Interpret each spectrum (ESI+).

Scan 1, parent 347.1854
93.071 60 C7H9+
107.085 122 C8H11+
135.117 207 C10H15+
153.128 216 C10H17O+
163.039 999 C9H7O3+
164.042 72
175.039 67 C10H7O3+
189.054 41 C11H9O3+
201.055 41 C12H9O3+
Result: Ion C20H27O5+, likely [M+H]+ of C20H26O5; structure open. tR 356 s.
Ranked candidates for C20H26O5 [M+H]+: COC(C)(C)C(O)CCC(C)=CCOc1ccc2ccc(=O)oc2c1 (46%); something else (54%)

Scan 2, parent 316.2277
186.129 23 C13H16N+
188.144 19 C13H18N+
194.117 36 C11H16NO2+
208.133 27 C12H18NO2+
220.133 18 C13H18NO2+ (loss of C7H12)
232.134 102 C14H18NO2+ (loss of C6H12)
233.139 66
234.148 33
247.157 157 C15H21NO2+•
248.162 30
273.172 17 C17H23NO2+•
286.180 30 C18H24NO2+ (loss of C2H6)
301.204 22 C19H27NO2+•
316.228 999 C20H30NO2+ (precursor)
Result: The ion is C20H30NO2+. tR 281 s.

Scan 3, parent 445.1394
148.998 999 C2H7NaO4P+
185.021 72
215.043 72
248.043 45
283.108 117 C12H21NaO4P+
284.115 60
319.130 409
320.135 82
337.143 296 C19H22NaO4+
445.141 752 C21H27NaO7P+ (precursor)
Result: Ion C21H27NaO7P+, likely [M+Na]+ of C21H27O7P; structure open. tR 372 s.
Ranked candidates for C21H27O7P [M+Na]+: CCOP(=O)(O)OCC(C)=CCCC(C)=CCOc1ccc2ccc(=O)oc2c1 (in silico) (17%); something else (83%)

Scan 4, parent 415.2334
127.039 42 C6H7O3+
137.097 40 C9H13O+
145.049 44
159.116 50
165.092 43
175.148 58
177.128 872 C12H17O+
178.131 108
217.159 170 C15H21O+
235.170 999 C15H23O2+
236.174 181
253.179 193
Result: Level 3: related to the [M+H-H2O]+ ion of a known compound, CC(=O)CCC1=C(C)C(OC2OC(CO)C(O)C(O)C2O)C(O)CC1(C)C, with +C2H4O (+44.0262 Da). That gives C21H35O8+. The scaffold is a hypothesis. tR 220 s.

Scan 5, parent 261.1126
103.055 101 C8H7+
131.049 999 C9H7O+
132.053 87
159.044 88 C10H7O2+
161.060 49 C10H9O2+
189.055 755 C11H9O3+ (loss of C4H8O)
190.059 74
Result: The ion is C15H17O4+. Class: Coumarins and derivatives. Possibly formed in the source. tR 258 s.

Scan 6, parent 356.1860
93.071 47
107.086 83 C8H11+
127.099 49
135.117 100 C10H15+
152.144 108 C10H18N+
163.039 999 C9H7O3+
164.044 85
356.188 122 C21H26NO4+ (precursor)
Result: The ion is C21H26NO4+. tR 289 s.

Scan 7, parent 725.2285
103.040 62 C4H7O3+
127.039 279 C6H7O3+
129.055 75 C6H9O3+
145.050 172 C6H9O4+
147.065 48 C6H11O4+
153.018 246 C7H5O4+
195.028 82 C9H7O5+
255.087 53 C12H15O6+
271.082 64 C12H15O7+
273.076 999 C15H13O5+
274.080 152
315.086 84 C17H15O6+
339.085 58
381.106 53
Result: Level 2: Melitidin | C33H40O18 | [M+H]+ | CC1OC(OC2C(Oc3cc(O)c4c(c3)OC(c3ccc(O)cc3)CC4=O)OC(COC(=O)CC(C)(O)CC(=O)O)C(O)C2O)C(O)C(O)C1O Stereochemistry is not determined. Belongs to Phenylpropanoids and polyketides > Flavonoids. tR 256 s.

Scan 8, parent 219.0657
90.047 52
103.055 109 C8H7+
105.071 94 C8H9+
118.042 474 C8H6O+•
133.065 432 C9H9O+ (loss of C3H2O3)
134.069 44
146.037 391 C9H6O2+•
161.060 999 C10H9O2+ (loss of C2H2O2)
162.063 82
176.048 64
189.055 45 C11H9O3+ (loss of CH2O)
219.065 161 C12H11O4+ (precursor)
Result: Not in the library, but it fragments like Anhydrobrazilic Acid (COc1ccc2c(=O)c(CC(=O)O)coc2c1) offset by -15.9949 = -O. Ion C12H11O4+, neutral C12H10O4. Probably one oxygen fewer (a deoxy form); the site is not known. The scaffold is a hypothesis. tR 338 s.

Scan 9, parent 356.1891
111.082 156
119.086 69 C9H11+
121.101 72 C9H13+
133.101 85 C10H13+
147.081 130 C10H11O+
147.116 114 C11H15+
175.112 102 C12H15O+
187.149 76 C14H19+
215.142 175
217.159 999 C15H21O+
218.162 147
249.131 241 C15H21OS+
321.153 94 C18H25O3S+ (loss of H2O + NH3)
338.179 114 C18H28NO3S+ (loss of H2O)
Result: The ion is C18H30NO4S+. tR 215 s.

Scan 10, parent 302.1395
131.050 188 C9H7O+
159.043 46
175.041 83
187.039 76 C11H7O3+
189.055 999 C11H9O3+
190.059 83
201.056 92
243.102 427 C15H15O3+ (loss of C2H5NO)
244.104 69
260.129 179 C15H18NO3+ (loss of C2H2O)
Result: The ion is C17H20NO4+. Class: Coumarins and derivatives. tR 235 s.

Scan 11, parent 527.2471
245.064 85 C8H14NaO7+
261.184 56 C15H26NaO2+
279.193 94 C15H28NaO3+
289.054 279 C9H14NaO9+
423.237 48 C21H36NaO7+
441.247 238 C21H38NaO8+ (loss of C3H2O3)
442.247 59
465.248 51 C23H38NaO8+ (loss of CH2O3)
481.242 75 C23H38NaO9+ (loss of CH2O2)
483.258 906 C23H40NaO9+ (loss of CO2)
484.261 267
485.262 54
525.230 91
527.247 999 C24H40NaO11+ (precursor)
Result: Ion C24H40NaO11+, likely [M+Na]+ of C24H40O11; structure open. tR 274 s.

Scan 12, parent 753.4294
198.123 196 C9H16N3O2+
217.134 221 C13H17N2O+
226.119 939 C10H16N3O3+
245.128 250 C14H17N2O2+
339.204 581
396.224 865 C18H30N5O5+
397.227 187
470.239 296
481.315 349 C23H41N6O5+
509.310 556 C24H41N6O6+
640.347 532 C32H46N7O7+
641.347 224 C36H45N6O5+
725.435 271 C37H57N8O7+ (loss of CO)
753.431 999 C38H57N8O8+ (precursor)
Result: Ion C38H57N8O8+, likely [M+H]+ of C38H56N8O8; structure open. tR 314 s.

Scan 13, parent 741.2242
271.061 999 C15H11O5+
272.064 172
273.075 88 C15H13O5+
433.114 351 C21H21O10+
434.117 85
Result: The ion is C33H41O19+. Class: Flavonoids. tR 212 s.
Ranked candidates for C33H41O19 [M]+: Pelargonidin 3-robinobioside-5-glucoside, CC1OC(OCC2OC(Oc3cc4c(OC5OC(CO)C(O)C(O)C5O)cc(O)cc4[o+]c3-c3ccc(O)cc3)C(O)C(O)C2O)C(O)C(O)C1O (10%); CC1OC(OCC2OC(Oc3cc4c(O)cc(OC5OC(CO)C(O)C(O)C5O)cc4[o+]c3-c3ccc(O)cc3)C(O)C(O)C2O)C(O)C(O)C1O (3%); something else (87%)

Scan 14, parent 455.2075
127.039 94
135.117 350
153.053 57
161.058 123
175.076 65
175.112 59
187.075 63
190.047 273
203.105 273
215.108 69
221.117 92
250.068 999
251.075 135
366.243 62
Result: Not annotated. tR 348 s.

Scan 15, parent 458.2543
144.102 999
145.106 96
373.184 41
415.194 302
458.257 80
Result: No confident match or formula. tR 294 s.

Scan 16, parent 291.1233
133.065 85 C9H9O+
161.060 581 C10H9O2+
162.064 62
189.055 65 C11H9O3+
219.066 999 C12H11O4+ (loss of C4H8O)
220.069 122
Result: Ion C16H19O5+, likely [M+H]+ of C16H18O5; structure open. tR 338 s.
Ranked candidates: Isosibiricin, COc1cc(OC)c2ccc(=O)oc2c1CC(=O)C(C)C as [M+H]+ (15%); Sibiricin, COc1cc(OC)c2ccc(=O)oc2c1CC1OC1(C)C as [M+H]+ (4%); Isomexoticin, COc1cc(OC)c2ccc(=O)oc2c1CC(O)C(C)(C)O as [M+H-H2O]+ (3%); something else (78%)

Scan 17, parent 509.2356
243.048 109 C8H12NaO7+
245.064 129 C8H14NaO7+
261.184 51
287.038 333 C9H12NaO9+
288.042 44
289.054 999 C9H14NaO9+
290.057 118
291.060 50
465.244 124
491.225 79 C24H36NaO9+ (loss of H2O)
492.228 42
507.218 64
509.235 510 C24H38NaO10+ (precursor)
Result: Ion C24H38NaO10+, likely [M+Na]+ of C24H38O10; structure open. tR 303 s.

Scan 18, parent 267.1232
123.045 61 C7H7O2+
135.044 622 C8H7O2+
136.049 68
147.044 430 C9H7O2+
147.080 160 C10H11O+
149.060 251 C9H9O2+
161.097 123 C11H13O+
171.081 63 C12H11O+ (loss of C2H8O4)
177.055 153 C10H9O3+ (loss of C4H10O2)
189.056 233
189.092 999 C12H13O2+ (loss of C2H6O3)
190.095 87
207.102 335 C12H15O3+ (loss of C2H4O2)
231.102 53 C14H15O3+ (loss of 2 H2O)
Result: The ion is C14H19O5+. tR 217 s.

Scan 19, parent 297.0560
81.045 42 C4H5N2+ (*Cn1ccnc1)
109.077 131 C6H9N2+
141.069 65 C11H9+
158.976 999 C7H5Cl2+
159.980 69
160.974 521
172.993 188 C8H7Cl2+
174.989 84
176.039 220 C11H9Cl+•
200.987 130 C9H7Cl2O+ (loss of C5H8N2)
202.984 62
255.009 208 C11H9Cl2N2O+ (loss of C3H6)
257.006 107
297.056 256 C14H15Cl2N2O+ (precursor)
Result: C14H14Cl2N2O, seen as [M+H]+. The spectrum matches imazalil, n1(CC(OCC=C)c2ccc(Cl)cc2Cl)ccnc1 (MSI level 2). tR 297 s.

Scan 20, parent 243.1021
103.055 134 C8H7+
115.054 104 C9H7+
117.070 99 C9H9+
128.062 112 C10H8+•
131.049 999 C9H7O+
132.053 80
145.065 104 C10H9O+ (loss of C5H6O2)
159.045 191 C10H7O2+ (loss of C5H8O)
173.060 168 C11H9O2+ (loss of C4H6O)
175.040 95 C10H7O3+ (loss of C5H8)
185.060 128 C12H9O2+ (loss of C3H6O)
189.055 424 C11H9O3+ (loss of C4H6)
201.054 84 C12H9O3+ (loss of C3H6)
213.055 161 C13H9O3+ (loss of C2H6)
Result: The ion is C15H15O3+. tR 316 s.

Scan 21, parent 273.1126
133.065 176 C9H9O+
161.060 999 C10H9O2+
177.055 117 C10H9O3+ (loss of C6H8O)
188.047 130 C11H8O3+•
189.055 168 C11H9O3+ (loss of C5H8O)
201.054 142 C12H9O3+ (loss of C4H8O)
203.070 251 C12H11O3+ (loss of C4H6O)
205.051 187 C11H9O4+ (loss of C5H8)
215.069 196
219.066 863 C12H11O4+ (loss of C4H6)
227.070 228 C14H11O3+ (loss of C2H6O)
229.051 310
242.093 128
243.066 730 C14H11O4+ (loss of C2H6)
Result: The ion is C16H17O4+. tR 338 s.

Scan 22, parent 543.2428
245.062 154
277.178 146 C15H26NaO3+
287.038 200 C9H12NaO9+
289.054 643 C9H14NaO9+
295.186 120
439.228 108
457.241 161 C21H38NaO9+ (loss of C3H2O3)
458.245 108
481.241 299 C23H38NaO9+ (loss of CH2O3)
499.252 457 C23H40NaO10+ (loss of CO2)
500.256 199
525.230 312 C24H38NaO11+ (loss of H2O)
541.225 124
543.243 999 C24H40NaO12+ (precursor)
Result: Ion C24H40NaO12+, likely [M+Na]+ of C24H40O12; structure open. tR 231 s.

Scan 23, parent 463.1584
203.053 12 C6H12NaO6+
283.095 267 C15H16NaO4+
284.098 46
301.104 92 C15H18NaO5+
302.107 13
373.125 11 C18H22NaO7+ (loss of C3H6O3)
445.148 17 C21H26NaO9+ (loss of H2O)
463.158 999 C21H28NaO10+ (precursor)
Result: Ion C21H28NaO10+, likely [M+Na]+ of C21H28O10; structure open. tR 242 s.
Ranked candidates for C21H28O10 [M+Na]+: COc1ccc2ccc(=O)oc2c1CC(O)C(C)(C)OC1OC(CO)C(O)C(O)C1O (18%); something else (82%)

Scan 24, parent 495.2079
85.029 94 C4H5O2+
97.029 82 C5H5O2+
99.045 88 C5H7O2+
103.039 169 C4H7O3+
109.029 256 C6H5O2+
127.039 999 C6H7O3+
128.045 80
129.018 75 C5H5O4+
145.050 206 C6H9O4+
147.030 53 C5H7O5+
159.029 52 C6H7O5+
187.061 45 C8H11O5+
213.039 124 C9H9O6+
231.050 231 C9H11O7+
Result: Ion C21H35O13+, likely [M+H]+ of C21H34O13; structure open. tR 278 s.

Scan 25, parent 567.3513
185.091 127 C6H11N5O2+•
224.104 250 C10H14N3O3+
242.114 799 C10H16N3O4+
243.116 110
327.203 746 C15H27N4O4+
328.206 160
355.199 999 C16H27N4O5+
356.201 215
426.272 233 C20H36N5O5+
440.288 123 C21H38N5O5+
454.266 539 C21H36N5O6+
455.272 175
539.355 202 C26H47N6O6+ (loss of CO)
567.350 341 C27H47N6O7+ (precursor)
Result: Ion C27H47N6O7+, likely [M+H]+ of C27H46N6O7; structure open. Class: Carboxylic acids and derivatives. tR 281 s.
Ranked candidates for C27H46N6O7 [M+H]+: Cyclo(glycylleucylvalylleucylprolylseryl), CC(C)CC1N=C(O)C(C(C)C)N=C(O)C(CC(C)C)N=C(O)CN=C(O)C(CO)N=C(O)C2CCCN2C1=O (9%); CCC(C)C1NC(=O)CNC(=O)C(CO)NC(=O)C2CCCN2C(=O)C(C(C)CC)NC(=O)C(C(C)C)NC1=O (in silico) (6%); something else (85%)

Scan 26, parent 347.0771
164.072 54
183.032 42
273.042 62
289.035 77 C14H9O7+ (loss of C3H6O)
300.026 95
301.036 265 C15H9O7+ (loss of C2H6O)
302.037 46
304.056 43
315.050 72 C16H11O7+ (loss of CH4O)
331.044 48
332.053 999 C16H12O8+•
333.056 209
347.076 781 C17H15O8+ (precursor)
Result: The ion is C17H15O8+. Possibly formed in the source. tR 268 s.

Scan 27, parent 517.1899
127.041 41
185.042 117 C6H10NaO5+
311.150 55 C16H23O6+
329.157 118 C14H26NaO7+
369.188 33 C17H30NaO7+
411.200 271 C19H32NaO8+
412.205 77
413.178 146 C18H30NaO9+
431.187 125
455.189 96 C20H32NaO10+ (loss of CH2O3)
456.193 33
473.199 735 C20H34NaO11+ (loss of CO2)
474.204 151
517.189 999 C21H34NaO13+ (precursor)
Result: Ion C21H34NaO13+, likely [M+Na]+ of C21H34O13; structure open. tR 278 s.

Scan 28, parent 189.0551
77.040 44
102.048 51
103.055 585 C8H7+ (loss of C3H2O3)
131.049 999 C9H7O+ (loss of C2H2O2)
132.054 52
189.057 146 C11H9O3+ (precursor)
Result: The ion is C11H9O3+. Possibly formed in the source. tR 321 s.

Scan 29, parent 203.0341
91.056 125
119.048 138
131.050 149 C9H7O+ (loss of C2O3)
147.044 999 C9H7O2+ (loss of C2O2)
148.046 58
159.045 149 C10H7O2+ (loss of CO2)
203.034 317 C11H7O4+ (precursor)
Result: Ion C11H7O4+, likely [M+H]+ of C11H6O4; structure open. Class: Coumarins and derivatives. tR 377 s.
Ranked candidates for C11H6O4 [M+H]+: Xanthotoxol, O=c1ccc2cc3ccoc3c(O)c2o1 (30%); Bergaptol, O=c1ccc2c(O)c3ccoc3cc2o1 (8%); something else (62%)

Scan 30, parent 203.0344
91.055 182
103.055 42 C8H7+ (loss of C3O4)
119.049 133 C8H7O+ (loss of C3O3)
131.049 218 C9H7O+ (loss of C2O3)
147.044 999 C9H7O2+ (loss of C2O2)
148.047 68
159.046 92
175.039 49 C10H7O3+ (loss of CO)
203.034 357 C11H7O4+ (precursor)
Result: The ion is C11H7O4+. Class: Coumarins and derivatives. tR 334 s.

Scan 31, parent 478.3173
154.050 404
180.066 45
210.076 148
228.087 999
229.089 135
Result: No annotation. tR 352 s.

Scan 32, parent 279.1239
131.050 412 C9H7O+
159.044 101 C10H7O2+
189.055 999 C11H9O3+ (*Cc1c(OC)ccc2ccc(=O)oc12)
190.058 133
243.102 59 C15H15O3+ (loss of 2 H2O)
Result: Meranzin, C15H18O5, [M+H]+, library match (level 2). SMILES COc1ccc2ccc(=O)oc2c1CC(O)C(C)(C)O. tR 322 s.

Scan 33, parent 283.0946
131.049 673 C9H7O+
132.054 126
159.044 316 C10H7O2+
173.060 195 C11H9O2+
175.039 123 C10H7O3+
177.049 98
187.040 175 C11H7O3+ (loss of C4H9NaO)
189.055 999 C11H9O3+ (loss of C4H7NaO)
190.058 220
201.056 209 C12H9O3+ (loss of C3H7NaO)
203.071 90 C12H11O3+ (loss of C3H5NaO)
213.055 138 C13H9O3+ (loss of C2H7NaO)
243.103 141
283.094 764 C15H16NaO4+ (precursor)
Result: Ion C15H16NaO4+, likely [M+Na]+ of C15H16O4; structure open. tR 315 s.
Ranked candidates for C15H16O4 [M+Na]+: Meranzin, COc1ccc2ccc(=O)oc2c1CC1OC1(C)C (27%); Auraptenol, C=C(C)C(O)Cc1c(OC)ccc2ccc(=O)oc12 (18%); Micromarin F, COc1ccc2ccc(=O)oc2c1CC=C(C)CO (7%); 8-(1-hydroxy-3-methylbut-2-en-2-yl)-7-methoxychromen-2-one, COc1ccc2ccc(=O)oc2c1C(CO)=C(C)C (4%); something else (44%)

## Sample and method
Source given for the study: food metagenome
Acquired on: maXis
Sample: extract: ethanol-water (19:1); food category: food_source_plant; setting: solid material, frozen; method: C18 reverse phase UHPLC, ESI positive, Bruker maXis impact HD; material: Pomelo_peel
Data set: GFOP - Food - Beverage - Data set 1
